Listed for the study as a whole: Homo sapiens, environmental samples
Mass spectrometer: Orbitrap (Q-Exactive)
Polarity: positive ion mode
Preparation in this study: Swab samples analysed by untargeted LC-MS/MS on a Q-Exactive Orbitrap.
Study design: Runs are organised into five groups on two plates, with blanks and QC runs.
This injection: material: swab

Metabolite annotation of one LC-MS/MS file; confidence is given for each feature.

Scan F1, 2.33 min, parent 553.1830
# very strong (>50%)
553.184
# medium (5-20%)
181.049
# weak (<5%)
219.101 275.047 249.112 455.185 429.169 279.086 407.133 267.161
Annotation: No annotation.

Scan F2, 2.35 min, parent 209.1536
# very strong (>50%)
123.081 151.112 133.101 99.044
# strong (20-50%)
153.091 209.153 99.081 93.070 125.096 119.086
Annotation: Composition C13H21O2+; not identified further.
Annotated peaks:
209.153 = precursor
153.091 = C9H13O2+ (loss of C4H8)
151.112 = C10H15O+ (loss of C3H6O)
133.101 = C10H13+ (loss of C3H8O2)
123.081 = C8H11O+ (loss of C5H10O)
119.086 = C9H11+ (loss of C4H10O2)
99.081 = C6H11O+ (loss of C7H10O)
99.044 = C5H7O2+ (loss of C8H14)
93.070 = C7H9+ (loss of C6H12O2)

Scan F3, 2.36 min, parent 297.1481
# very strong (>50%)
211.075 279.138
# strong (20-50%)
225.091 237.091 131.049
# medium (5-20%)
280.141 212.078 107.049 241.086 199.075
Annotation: Composition C19H21O3+; not identified further.
Annotated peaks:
279.138 = C19H19O2+ (loss of H2O)
241.086 = C15H13O3+ (loss of C4H8)
237.091 = C16H13O2+ (loss of C3H8O)
225.091 = C15H13O2+ (loss of C4H8O)
211.075 = C14H11O2+ (loss of C5H10O)
199.075 = C13H11O2+ (loss of C6H10O)
131.049 = C9H7O+ (loss of C10H14O2)
107.049 = C7H7O+ (loss of C12H14O2)

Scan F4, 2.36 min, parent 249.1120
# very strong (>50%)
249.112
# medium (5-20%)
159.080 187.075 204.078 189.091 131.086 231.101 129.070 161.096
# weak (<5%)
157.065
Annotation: Composition C14H17O4+; not identified further.
Annotated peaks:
249.112 = precursor
231.101 = C14H15O3+ (loss of H2O)
204.078 = C12H12O3+•
189.091 = C12H13O2+ (loss of C2H4O2)
187.075 = C12H11O2+ (loss of C2H6O2)
161.096 = C11H13O+ (loss of C3H4O3)
159.080 = C11H11O+ (loss of C3H6O3)
157.065 = C11H9O+ (loss of C3H8O3)
131.086 = C10H11+ (loss of C4H6O4)
129.070 = C10H9+ (loss of C4H8O4)

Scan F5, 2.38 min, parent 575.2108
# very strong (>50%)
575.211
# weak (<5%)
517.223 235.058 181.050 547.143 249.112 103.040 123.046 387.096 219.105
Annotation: Unknown.
